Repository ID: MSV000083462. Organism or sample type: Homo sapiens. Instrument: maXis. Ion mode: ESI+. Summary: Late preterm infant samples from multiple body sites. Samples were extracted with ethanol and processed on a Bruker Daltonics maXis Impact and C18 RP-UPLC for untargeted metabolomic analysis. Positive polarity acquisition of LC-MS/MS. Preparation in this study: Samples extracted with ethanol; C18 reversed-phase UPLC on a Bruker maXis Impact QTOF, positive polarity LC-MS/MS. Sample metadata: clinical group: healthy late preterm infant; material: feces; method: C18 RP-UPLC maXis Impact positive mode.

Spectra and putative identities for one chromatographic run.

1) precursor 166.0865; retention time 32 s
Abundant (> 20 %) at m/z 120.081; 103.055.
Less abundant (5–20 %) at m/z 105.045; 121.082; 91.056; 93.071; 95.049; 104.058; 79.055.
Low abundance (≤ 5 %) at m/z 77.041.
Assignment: C9H11NO2, seen as [M+H]+. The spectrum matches Phenylalanine, NC(Cc1ccccc1)C(=O)O (MSI level 2).
Peak formulas, by exact mass: 120.081 = C8H10N+ phenylalanine immonium; 103.055 = C8H7+ (CH5NO2 lost); 95.049 = C6H7O+ (C3H5NO lost); 93.071 = C7H9+ (*Cc1ccccc1); 91.056 = C7H7+ benzyl/tropylium; 79.055 = C6H7+ (*c1ccccc1)

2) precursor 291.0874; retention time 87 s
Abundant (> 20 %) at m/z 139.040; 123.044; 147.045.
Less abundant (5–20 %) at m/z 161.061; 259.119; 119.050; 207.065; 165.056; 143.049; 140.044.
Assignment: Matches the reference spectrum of epicatechin. Formula C15H14O6, ion [M+H]+, structure Oc1cc(O)c2c(c1)OC(c1ccc(O)c(O)c1)C(O)C2. The isomer 3`,4,4`,5,7-Pentahydroxyflavan (Oc1cc(O)c2c(c1)OC(c1ccc(O)c(O)c1)CC2O) fits about as well. (Flavonoids).
Peak formulas, by exact mass: 207.065 = C11H11O4+ (C4H4O2 lost); 165.056 = C9H9O3+; 161.061 = C10H9O2+; 147.045 = C9H7O2+; 143.049 = C10H7O+; 139.040 = C7H7O3+; 123.044 = C7H7O2+; 119.050 = C8H7O+

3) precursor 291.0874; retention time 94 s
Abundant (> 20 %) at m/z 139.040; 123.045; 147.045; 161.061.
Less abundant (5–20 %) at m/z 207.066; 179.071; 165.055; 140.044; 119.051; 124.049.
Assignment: [M+H]+, C15H14O6, Oc1cc(O)c2c(c1)OC(c1ccc(O)c(O)c1)C(O)C2, epicatechin [level 2] Ambiguous: 3`,4,4`,5,7-Pentahydroxyflavan (Oc1cc(O)c2c(c1)OC(c1ccc(O)c(O)c1)CC2O) fits too.
Peak formulas, by exact mass: 207.066 = C11H11O4+ (C4H4O2 lost); 179.071 = C10H11O3+; 165.055 = C9H9O3+; 161.061 = C10H9O2+; 147.045 = C9H7O2+; 139.040 = C7H7O3+; 123.045 = C7H7O2+; 119.051 = C8H7O+

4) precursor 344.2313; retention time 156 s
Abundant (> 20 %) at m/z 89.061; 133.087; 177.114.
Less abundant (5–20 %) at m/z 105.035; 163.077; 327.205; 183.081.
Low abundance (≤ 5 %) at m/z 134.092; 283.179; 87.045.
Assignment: Level 3: C14H30O8 | [M+NH4]+ | heptaethylene glycol or isomer | OCCOCCOCCOCCOCCOCCOCCO.
Peak formulas, by exact mass: 133.087 = C6H13O3+; 89.061 = C4H9O2+; 87.045 = C4H7O2+

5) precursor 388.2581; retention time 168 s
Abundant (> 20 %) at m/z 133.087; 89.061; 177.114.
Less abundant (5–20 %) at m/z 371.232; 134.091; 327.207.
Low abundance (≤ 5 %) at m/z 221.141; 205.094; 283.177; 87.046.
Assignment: Best structure, with high confidence: Octaethylene glycol, OCCOCCOCCOCCOCCOCCOCCOCCO (C16H34O9, [M+NH4]+).
Peak formulas, by exact mass: 371.232 = C16H35O9+ (NH3 lost); 177.114 = C8H17O4+ (*CCOCCOCCOCCO); 133.087 = C6H13O3+ (*CCOCCOCCO); 89.061 = C4H9O2+ (*CCOCCO)
Chance of each structure for C16H34O9 [M+NH4]+: Octaethylene glycol, OCCOCCOCCOCCOCCOCCOCCOCCO (93%); not listed (7%)

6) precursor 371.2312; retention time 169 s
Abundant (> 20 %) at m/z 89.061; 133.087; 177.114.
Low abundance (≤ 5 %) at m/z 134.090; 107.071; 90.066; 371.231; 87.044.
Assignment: Best structure, with high confidence: Octaethylene glycol, OCCOCCOCCOCCOCCOCCOCCOCCO (C16H34O9, [M+H]+). Class: Organooxygen compounds.
Peak formulas, by exact mass: 371.231 = C16H35O9+ (precursor); 177.114 = C8H17O4+ (*CCOCCOCCOCCO); 133.087 = C6H13O3+ (*CCOCCOCCO); 89.061 = C4H9O2+ (*CCOCCO)
Chance of each structure for C16H34O9 [M+H]+: Octaethylene glycol, OCCOCCOCCOCCOCCOCCOCCOCCO (92%); not listed (8%)

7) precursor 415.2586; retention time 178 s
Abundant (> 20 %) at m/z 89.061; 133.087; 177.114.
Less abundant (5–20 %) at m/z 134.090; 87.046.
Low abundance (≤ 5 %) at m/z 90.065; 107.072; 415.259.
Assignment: Best structure, with high confidence: Nonaethylene glycol, OCCOCCOCCOCCOCCOCCOCCOCCOCCO (C18H38O10, [M+H]+).
Peak formulas, by exact mass: 415.259 = C18H39O10+ (precursor); 177.114 = C8H17O4+ (*CCOCCOCCOCCO); 133.087 = C6H13O3+ (*CCOCCOCCO); 89.061 = C4H9O2+ (*CCOCCO); 87.046 = C4H7O2+
Chance of each structure for C18H38O10 [M+H]+: Nonaethylene glycol, OCCOCCOCCOCCOCCOCCOCCOCCOCCO (96%); not listed (4%)

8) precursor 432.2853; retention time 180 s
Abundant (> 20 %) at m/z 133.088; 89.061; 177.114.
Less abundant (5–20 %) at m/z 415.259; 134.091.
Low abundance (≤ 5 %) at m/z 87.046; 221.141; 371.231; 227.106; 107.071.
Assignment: Composition C18H42NO10+; not identified further. Class: Organooxygen compounds.
Peak formulas, by exact mass: 415.259 = C18H39O10+ (NH3 lost); 133.088 = C6H13O3+; 89.061 = C4H9O2+; 87.046 = C4H7O2+

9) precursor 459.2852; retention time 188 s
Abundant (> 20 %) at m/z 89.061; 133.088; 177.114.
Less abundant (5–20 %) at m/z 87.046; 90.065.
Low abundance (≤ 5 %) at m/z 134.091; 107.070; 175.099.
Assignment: Best structure, with high confidence: decaethylene glycol, OCCOCCOCCOCCOCCOCCOCCOCCOCCOCCO (C20H42O11, [M+H]+).
Peak formulas, by exact mass: 177.114 = C8H17O4+ (*CCOCCOCCOCCO); 133.088 = C6H13O3+ (*CCOCCOCCO); 89.061 = C4H9O2+ (*CCOCCO); 87.046 = C4H7O2+
Chance of each structure for C20H42O11 [M+H]+: decaethylene glycol, OCCOCCOCCOCCOCCOCCOCCOCCOCCOCCO (91%); not listed (9%)

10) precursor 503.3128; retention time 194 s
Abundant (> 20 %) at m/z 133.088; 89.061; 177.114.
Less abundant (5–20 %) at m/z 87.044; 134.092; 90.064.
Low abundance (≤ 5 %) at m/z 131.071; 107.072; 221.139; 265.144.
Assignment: Best structure, with high confidence: undecaethylene glycol, OCCOCCOCCOCCOCCOCCOCCOCCOCCOCCOCCO (C22H46O12, [M+H]+). Class: Organooxygen compounds.
Peak formulas, by exact mass: 177.114 = C8H17O4+ (*CCOCCOCCOCCO); 133.088 = C6H13O3+ (*CCOCCOCCO); 89.061 = C4H9O2+ (*CCOCCO); 87.044 = C4H7O2+
Chance of each structure for C22H46O12 [M+H]+: undecaethylene glycol, OCCOCCOCCOCCOCCOCCOCCOCCOCCOCCOCCO (96%); not listed (4%)

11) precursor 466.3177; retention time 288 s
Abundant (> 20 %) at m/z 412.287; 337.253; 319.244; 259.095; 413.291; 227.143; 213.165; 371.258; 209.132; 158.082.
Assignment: Formula C26H43NO6, ion [M+H]+. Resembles glycocholic acid (CC(CCC(=O)NCC(=O)O)C1CCC2C3C(O)CC4CC(O)CCC4(C)C3CC(O)C12C) but not peak for peak; possibly an isomer. The isomer glycohyocholic acid (CC(CCC(=O)NCC(=O)O)C1CCC2C3C(O)C(O)C4CC(O)CCC4(C)C3CCC12C) fits about as well. Class: Steroids and steroid derivatives.
Peak formulas, by exact mass: 412.287 = C26H38NO3+ (3 H2O lost); 337.253 = C24H33O+; 319.244 = C24H31+; 227.143 = C16H19O+; 213.165 = C16H21+; 209.132 = C16H17+; 158.082 = C7H12NO3+

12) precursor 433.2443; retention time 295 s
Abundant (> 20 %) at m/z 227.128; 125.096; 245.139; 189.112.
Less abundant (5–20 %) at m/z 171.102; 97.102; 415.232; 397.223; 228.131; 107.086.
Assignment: Tentative composition C21H37O9+.
Peak formulas, by exact mass: 415.232 = C21H35O8+ (H2O lost); 397.223 = C21H33O7+ (2 H2O lost); 245.139 = C12H21O5+; 227.128 = C12H19O4+; 189.112 = C9H17O4+; 171.102 = C9H15O3+; 125.096 = C8H13O+; 107.086 = C8H11+; 97.102 = C7H13+

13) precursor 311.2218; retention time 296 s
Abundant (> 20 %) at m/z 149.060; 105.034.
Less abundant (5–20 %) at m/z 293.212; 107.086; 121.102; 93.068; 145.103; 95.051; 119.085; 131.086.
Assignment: Composition C18H31O4+; not identified further.
Peak formulas, by exact mass: 293.212 = C18H29O3+ (H2O lost); 149.060 = C9H9O2+; 145.103 = C11H13+; 131.086 = C10H11+; 121.102 = C9H13+; 119.085 = C9H11+; 107.086 = C8H11+; 105.034 = C7H5O+; 95.051 = C6H7O+; 93.068 = C7H9+

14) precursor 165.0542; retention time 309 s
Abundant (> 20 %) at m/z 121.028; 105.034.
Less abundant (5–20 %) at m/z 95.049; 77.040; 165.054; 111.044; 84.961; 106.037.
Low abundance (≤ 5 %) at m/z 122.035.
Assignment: Composition C9H9O3+; not identified further.
Peak formulas, by exact mass: 165.054 = C9H9O3+ (precursor); 121.028 = C7H5O2+ (C2H4O lost); 111.044 = C6H7O2+ (C3H2O lost); 105.034 = C7H5O+ (C2H4O2 lost); 95.049 = C6H7O+ (C3H2O2 lost); 77.040 = C6H5+ (C3H4O3 lost)

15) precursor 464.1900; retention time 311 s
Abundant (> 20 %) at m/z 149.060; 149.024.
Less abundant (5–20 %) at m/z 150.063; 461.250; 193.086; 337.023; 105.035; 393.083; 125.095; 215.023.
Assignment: Ion C23H30NO9+, likely [M+NH4]+ of C23H26O9; structure open. Class: Benzene and substituted derivatives.
Peak formulas, by exact mass: 193.086 = C11H13O3+; 149.060 = C9H9O2+; 149.024 = C8H5O3+; 125.095 = C8H13O+; 105.035 = C7H5O+
Chance of each structure for C23H26O9 [M+NH4]+: O=C(OCCOCCOC(=O)c1ccccc1C(=O)OCCOCCO)c1ccccc1 (in silico) (8%); O=C(OCCOCCOCCOCCOC(=O)c1ccccc1C(=O)O)c1ccccc1 (in silico) (8%); not listed (84%)

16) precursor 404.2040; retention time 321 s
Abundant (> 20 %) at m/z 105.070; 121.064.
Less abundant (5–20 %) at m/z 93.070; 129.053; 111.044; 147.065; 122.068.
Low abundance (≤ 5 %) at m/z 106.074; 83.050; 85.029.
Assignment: Ion C22H30NO6+, likely [M+NH4]+ of C22H26O6; structure open.
Peak formulas, by exact mass: 147.065 = C6H11O4+; 121.064 = C8H9O+; 111.044 = C6H7O2+; 105.070 = C8H9+; 93.070 = C7H9+; 85.029 = C4H5O2+; 83.050 = C5H7O+
Chance of each structure for C22H26O6 [M+NH4]+: Cc1ccc(C2OC3COC(c4ccc(C)cc4)OC3C(C(O)CO)O2)cc1 (47%); Cc1ccc(C2OCC(C(O)C(O)C3COC(c4ccc(C)cc4)O3)O2)cc1 (9%); Cc1ccccc1C1OC2COC(c3ccccc3C)OC2C(C(O)CO)O1 (4%); Cc1ccc(C2OCC(C3OC(c4ccc(C)cc4)OC3C(O)CO)O2)cc1 (3%); not listed (37%)

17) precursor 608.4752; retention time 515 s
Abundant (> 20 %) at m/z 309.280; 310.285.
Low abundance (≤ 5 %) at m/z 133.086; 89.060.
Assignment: Ion C32H66NO9+, likely [M+NH4]+ of C32H62O9; structure open. Class: Fatty Acyls.
Peak formulas, by exact mass: 309.280 = C20H37O2+
Chance of each structure for C32H62O9 [M+NH4]+: CCCCCCCCC=CCCCCCCCC(=O)OCCOCCOCCOCCOCCOCCOCCO (in silico) (17%); not listed (83%)

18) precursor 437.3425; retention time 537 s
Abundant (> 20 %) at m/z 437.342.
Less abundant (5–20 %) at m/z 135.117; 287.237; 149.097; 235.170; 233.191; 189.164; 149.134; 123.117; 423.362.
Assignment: Composition C30H45O2+; not identified further. Class: Prenol lipids.
Peak formulas, by exact mass: 437.342 = C30H45O2+ (precursor); 287.237 = C20H31O+; 235.170 = C15H23O2+; 233.191 = C16H25O+; 189.164 = C14H21+; 149.134 = C11H17+; 149.097 = C10H13O+; 135.117 = C10H15+; 123.117 = C9H15+
Chance of each structure for C30H44O2 [M+H]+: CC1CCC2(C)CCC3(C)C(=CC(=O)C4C5(C)C=CC(=O)C(C)(C)C5CCC43C)C2C1C (in silico) (13%); CC1(C)CCC2(C)CCC3(C)C(=CC(=O)C4C5(C)C=CC(=O)C(C)(C)C5CCC43C)C2C1 (in silico) (7%); not listed (80%)

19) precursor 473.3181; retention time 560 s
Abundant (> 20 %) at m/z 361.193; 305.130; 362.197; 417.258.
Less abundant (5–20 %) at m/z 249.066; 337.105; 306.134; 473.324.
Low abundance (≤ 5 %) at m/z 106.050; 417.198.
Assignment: Ion C29H46O3P+, likely [M+H]+ of C29H45O3P; structure open. Class: Benzene and substituted derivatives.
Peak formulas, by exact mass: 473.324 = C29H46O3P+ (precursor); 417.258 = C25H38O3P+ (C4H8 lost); 361.193 = C21H30O3P+; 305.130 = C17H22O3P+; 249.066 = C13H14O3P+
Chance of each structure for C29H45O3P [M+H]+: CC(C)(C)c1ccc(OP(C)(=O)Oc2ccc(C(C)(C)C)cc2C(C)(C)C)c(C(C)(C)C)c1 (25%); bis(2,4-ditert-butylphenyl) methyl phosphite, COP(Oc1ccc(C(C)(C)C)cc1C(C)(C)C)Oc1ccc(C(C)(C)C)cc1C(C)(C)C (14%); Cc1cc(C(C)(C)C)c(OP(O)Oc2ccc(C(C)(C)C)cc2C(C)(C)C)c(C(C)(C)C)c1 (11%); not listed (50%)

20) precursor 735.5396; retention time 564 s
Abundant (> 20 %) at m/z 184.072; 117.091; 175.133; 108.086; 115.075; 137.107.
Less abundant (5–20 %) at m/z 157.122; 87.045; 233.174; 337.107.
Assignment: Composition C42H76N2O6P+; not identified further.
Peak formulas, by exact mass: 184.072 = C5H15NO4P+; 175.133 = C9H19O3+; 157.122 = C9H17O2+; 137.107 = C8H13N2+; 117.091 = C6H13O2+; 115.075 = C6H11O2+; 87.045 = C4H7O2+

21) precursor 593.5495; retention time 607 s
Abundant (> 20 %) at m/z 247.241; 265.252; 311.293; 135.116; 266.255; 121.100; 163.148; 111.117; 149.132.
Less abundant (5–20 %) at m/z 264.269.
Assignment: Composition C38H73O4+; not identified further. Class: Fatty Acyls.
Peak formulas, by exact mass: 311.293 = C20H39O2+; 265.252 = C18H33O+; 247.241 = C18H31+; 163.148 = C12H19+; 149.132 = C11H17+; 135.116 = C10H15+; 121.100 = C9H13+; 111.117 = C8H15+

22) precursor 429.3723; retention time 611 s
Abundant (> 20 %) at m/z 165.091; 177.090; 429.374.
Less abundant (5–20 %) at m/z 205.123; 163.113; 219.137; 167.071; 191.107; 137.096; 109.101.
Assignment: Composition C29H49O2+; not identified further. Class: Prenol lipids.
Peak formulas, by exact mass: 429.374 = C29H49O2+ (precursor); 219.137 = C14H19O2+; 205.123 = C13H17O2+; 191.107 = C12H15O2+; 177.090 = C11H13O2+; 165.091 = C10H13O2+; 163.113 = C11H15O+; 137.096 = C9H13O+; 109.101 = C8H13+
Chance of each structure: Cc1c(C)c2c(c(C)c1O)C=CC(C)(CCCC(C)CCCC(C)CCCC(C)C)O2 as [M+H]+ (12%); Tocopherylquinone, CC1=C(C)C(=O)C(CCC(C)(O)CCCC(C)CCCC(C)CCCC(C)C)=C(C)C1=O as [M+H-H2O]+ (9%); Cc1c(C)c2c(c(C)c1O)CCC(C)(CCCC(C)CCCC(C)CCCC(C)(C)O)O2 as [M+H-H2O]+ (4%); 13-hydroxy-alpha-tocopherol, Cc1c(C)c2c(c(C)c1O)CCC(C)(CCCC(C)CCCC(C)CCCC(C)CO)O2 as [M+H-H2O]+ (3%); not listed (72%)

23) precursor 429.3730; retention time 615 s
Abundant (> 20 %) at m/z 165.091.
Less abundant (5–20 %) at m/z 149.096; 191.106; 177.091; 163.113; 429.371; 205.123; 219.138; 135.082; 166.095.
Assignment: Composition C29H49O2+; not identified further. Class: Prenol lipids.
Peak formulas, by exact mass: 429.371 = C29H49O2+ (precursor); 219.138 = C14H19O2+; 205.123 = C13H17O2+; 191.106 = C12H15O2+; 177.091 = C11H13O2+; 165.091 = C10H13O2+; 163.113 = C11H15O+; 149.096 = C10H13O+; 135.082 = C9H11O+
Chance of each structure for C29H48O2 [M+H]+: Cc1c(C)c2c(c(C)c1O)CCC(C)(C=CCC(C)CCCC(C)CCCC(C)C)O2 (26%); not listed (74%)

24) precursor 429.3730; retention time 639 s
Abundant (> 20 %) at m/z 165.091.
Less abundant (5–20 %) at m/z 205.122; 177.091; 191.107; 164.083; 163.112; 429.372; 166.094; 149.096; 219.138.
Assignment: Composition C29H49O2+; not identified further. Class: Prenol lipids.
Peak formulas, by exact mass: 429.372 = C29H49O2+ (precursor); 219.138 = C14H19O2+; 205.122 = C13H17O2+; 191.107 = C12H15O2+; 177.091 = C11H13O2+; 165.091 = C10H13O2+; 163.112 = C11H15O+; 149.096 = C10H13O+
Chance of each structure: Cc1c(C)c2c(c(C)c1O)C=CC(C)(CCCC(C)CCCC(C)CCCC(C)C)O2 as [M+H]+ (12%); Tocopherylquinone, CC1=C(C)C(=O)C(CCC(C)(O)CCCC(C)CCCC(C)CCCC(C)C)=C(C)C1=O as [M+H-H2O]+ (9%); Cc1c(C)c2c(c(C)c1O)CCC(C)(CCCC(C)CCCC(C)CCCC(C)(C)O)O2 as [M+H-H2O]+ (4%); 13-hydroxy-alpha-tocopherol, Cc1c(C)c2c(c(C)c1O)CCC(C)(CCCC(C)CCCC(C)CCCC(C)CO)O2 as [M+H-H2O]+ (3%); not listed (72%)

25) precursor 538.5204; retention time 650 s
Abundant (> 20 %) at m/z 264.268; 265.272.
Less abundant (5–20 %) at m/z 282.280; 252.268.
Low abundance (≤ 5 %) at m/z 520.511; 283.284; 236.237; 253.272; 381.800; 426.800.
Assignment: ceramide; Cer 18:1;O2/16:0; C34H67NO3; [M+H]+.
Peak formulas, by exact mass: 520.511 = C34H66NO2+ (H2O lost); 282.280 = C18H36NO+; 264.268 = C18H34N+; 252.268 = C17H34N+

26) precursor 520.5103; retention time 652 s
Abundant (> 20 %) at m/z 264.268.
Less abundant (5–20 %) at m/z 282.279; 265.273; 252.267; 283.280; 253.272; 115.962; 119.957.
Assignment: ceramide; Cer 18:1;O2/16:0; C34H67NO3; [M+H-H2O]+.
Peak formulas, by exact mass: 282.279 = C18H36NO+; 264.268 = C18H34N+; 252.267 = C17H34N+

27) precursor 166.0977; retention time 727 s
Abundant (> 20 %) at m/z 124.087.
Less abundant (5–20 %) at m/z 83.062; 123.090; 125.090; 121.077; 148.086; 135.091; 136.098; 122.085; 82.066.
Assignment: Ion C8H12N3O+, likely [M+H]+ of C8H11N3O; structure open. Class: Organonitrogen compounds.
Peak formulas, by exact mass: 148.086 = C8H10N3+ (H2O lost); 124.087 = C6H10N3+ (C2H2O lost); 123.090 = C7H11N2+ (HNCO lost); 121.077 = C7H9N2+ (CH3NO lost); 83.062 = C4H7N2+ (C4H5NO lost); 82.066 = C5H8N+ (C3H4N2O lost)
Chance of each structure for C8H11N3O [M+H]+: N-(4,6-dimethylpyrimidin-2-yl)acetamide, CC(=O)Nc1nc(C)cc(C)n1 (5%); N-(2,5-dimethylpyrimidin-4-yl)acetamide, CC(=O)Nc1nc(C)ncc1C (in silico) (5%); not listed (90%)
